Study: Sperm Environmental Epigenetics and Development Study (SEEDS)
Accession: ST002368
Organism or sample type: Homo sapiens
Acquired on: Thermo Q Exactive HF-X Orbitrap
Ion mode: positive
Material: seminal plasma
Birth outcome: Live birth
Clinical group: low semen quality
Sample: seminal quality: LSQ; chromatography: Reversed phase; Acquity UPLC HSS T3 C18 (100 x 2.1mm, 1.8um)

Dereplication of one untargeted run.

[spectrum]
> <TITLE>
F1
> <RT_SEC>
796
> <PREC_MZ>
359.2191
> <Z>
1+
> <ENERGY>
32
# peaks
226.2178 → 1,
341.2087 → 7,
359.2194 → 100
Likely formula C20H32O4 ([M+Na]+, ion C20H32NaO4+).
Assigned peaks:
341.2087 = C20H30NaO3+ (loss of H2O)
359.2194 = C20H32NaO4+ precursor

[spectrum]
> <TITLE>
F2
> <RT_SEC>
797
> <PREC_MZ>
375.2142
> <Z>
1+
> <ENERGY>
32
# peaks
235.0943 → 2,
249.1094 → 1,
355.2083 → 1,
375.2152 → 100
Composition C20H32NaO5+; not identified further.
Structure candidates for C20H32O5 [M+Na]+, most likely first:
PGI2, CCCCCC(O)C=CC1C(O)CC2OC(=CCCCC(=O)O)CC21 (10%)
none of these (90%)
Assigned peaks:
235.0943 = C11H16NaO4+ (loss of C9H16O)
249.1094 = C12H18NaO4+ (loss of C8H14O)
375.2152 = C20H32NaO5+ precursor

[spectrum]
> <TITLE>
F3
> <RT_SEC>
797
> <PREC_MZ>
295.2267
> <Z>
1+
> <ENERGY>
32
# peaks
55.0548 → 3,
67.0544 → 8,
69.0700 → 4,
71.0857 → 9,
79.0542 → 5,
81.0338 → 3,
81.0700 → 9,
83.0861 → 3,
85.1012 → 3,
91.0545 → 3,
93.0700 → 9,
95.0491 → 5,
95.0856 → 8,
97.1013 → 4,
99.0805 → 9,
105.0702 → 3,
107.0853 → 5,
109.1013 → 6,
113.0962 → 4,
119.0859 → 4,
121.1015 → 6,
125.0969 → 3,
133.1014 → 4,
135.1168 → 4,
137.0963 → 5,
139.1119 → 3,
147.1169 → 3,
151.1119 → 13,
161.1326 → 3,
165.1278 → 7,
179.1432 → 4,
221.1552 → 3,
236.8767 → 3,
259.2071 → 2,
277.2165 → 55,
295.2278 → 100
Composition C18H31O3+; not identified further.
Assigned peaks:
55.0548 = C4H7+
67.0544 = C5H7+
69.0700 = C5H9+
71.0857 = C5H11+
79.0542 = C6H7+
81.0338 = C5H5O+
81.0700 = C6H9+
83.0861 = C6H11+
85.1012 = C6H13+
91.0545 = C7H7+
93.0700 = C7H9+
95.0491 = C6H7O+
95.0856 = C7H11+
97.1013 = C7H13+ (loss of C11H18O3)
99.0805 = C6H11O+ (loss of C12H20O2)
105.0702 = C8H9+ (loss of C10H22O3)
107.0853 = C8H11+ (loss of C10H20O3)
109.1013 = C8H13+ (loss of C10H18O3)
113.0962 = C7H13O+ (loss of C11H18O2)
119.0859 = C9H11+ (loss of C9H20O3)
121.1015 = C9H13+ (loss of C9H18O3)
125.0969 = C8H13O+ (loss of C10H18O2)
133.1014 = C10H13+ (loss of C8H18O3)
135.1168 = C10H15+ (loss of C8H16O3)
137.0963 = C9H13O+ (loss of C9H18O2)
139.1119 = C9H15O+ (loss of C9H16O2)
147.1169 = C11H15+ (loss of C7H16O3)
151.1119 = C10H15O+ (loss of C8H16O2)
161.1326 = C12H17+ (loss of C6H14O3)
165.1278 = C11H17O+ (loss of C7H14O2)
179.1432 = C12H19O+ (loss of C6H12O2)
277.2165 = C18H29O2+ (loss of H2O)
295.2278 = C18H31O3+ precursor

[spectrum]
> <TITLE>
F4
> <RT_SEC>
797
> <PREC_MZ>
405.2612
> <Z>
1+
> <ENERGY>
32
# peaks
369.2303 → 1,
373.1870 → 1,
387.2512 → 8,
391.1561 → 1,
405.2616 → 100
Composition C22H38NaO5+; not identified further.
Structure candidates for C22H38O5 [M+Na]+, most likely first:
misoprostol, CCCCC(C)(O)CC=CC1C(O)CC(=O)C1CCCCCCC(=O)OC (36%)
15(R)-15-methyl Prostaglandin F2-alpha methyl ester, CCCCCC(C)(O)C=CC1C(O)CC(O)C1CC=CCCCC(=O)OC (10%)
CCCCC(C)(O)CC=CC1C(O)CC(=O)C1CCCCCCC(=O)CO (3%)
none of these (51%)
Assigned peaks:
387.2512 = C22H36NaO4+ (loss of H2O)
405.2616 = C22H38NaO5+ precursor

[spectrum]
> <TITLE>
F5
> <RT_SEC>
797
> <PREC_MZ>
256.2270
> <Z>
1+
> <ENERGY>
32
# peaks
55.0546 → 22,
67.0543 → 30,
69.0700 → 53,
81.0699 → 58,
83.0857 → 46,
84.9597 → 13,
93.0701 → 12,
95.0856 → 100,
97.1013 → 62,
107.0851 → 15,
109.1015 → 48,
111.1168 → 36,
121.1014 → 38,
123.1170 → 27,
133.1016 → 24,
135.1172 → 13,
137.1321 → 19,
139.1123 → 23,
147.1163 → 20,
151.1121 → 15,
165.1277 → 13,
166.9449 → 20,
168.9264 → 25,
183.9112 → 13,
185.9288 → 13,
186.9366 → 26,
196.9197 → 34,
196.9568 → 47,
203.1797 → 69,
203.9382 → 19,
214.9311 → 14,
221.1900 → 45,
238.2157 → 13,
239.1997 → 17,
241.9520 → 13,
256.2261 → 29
Composition C15H30NO2+; not identified further.
Assigned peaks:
55.0546 = C4H7+
67.0543 = C5H7+ (loss of C10H23NO2)
69.0700 = C5H9+ (loss of C10H21NO2)
81.0699 = C6H9+ (loss of C9H21NO2)
83.0857 = C6H11+ (loss of C9H19NO2)
93.0701 = C7H9+ (loss of C8H21NO2)
95.0856 = C7H11+ (loss of C8H19NO2)
97.1013 = C7H13+ (loss of C8H17NO2)
107.0851 = C8H11+ (loss of C7H19NO2)
109.1015 = C8H13+ (loss of C7H17NO2)
111.1168 = C8H15+ (loss of C7H15NO2)
121.1014 = C9H13+ (loss of C6H17NO2)
123.1170 = C9H15+ (loss of C6H15NO2)
133.1016 = C10H13+ (loss of C5H17NO2)
135.1172 = C10H15+ (loss of C5H15NO2)
137.1321 = C10H17+ (loss of C5H13NO2)
139.1123 = C9H15O+ (loss of C6H15NO)
203.1797 = C15H23+ (loss of 2 H2O + NH3)
221.1900 = C15H25O+ (loss of H2O + NH3)
256.2261 = C15H30NO2+ precursor
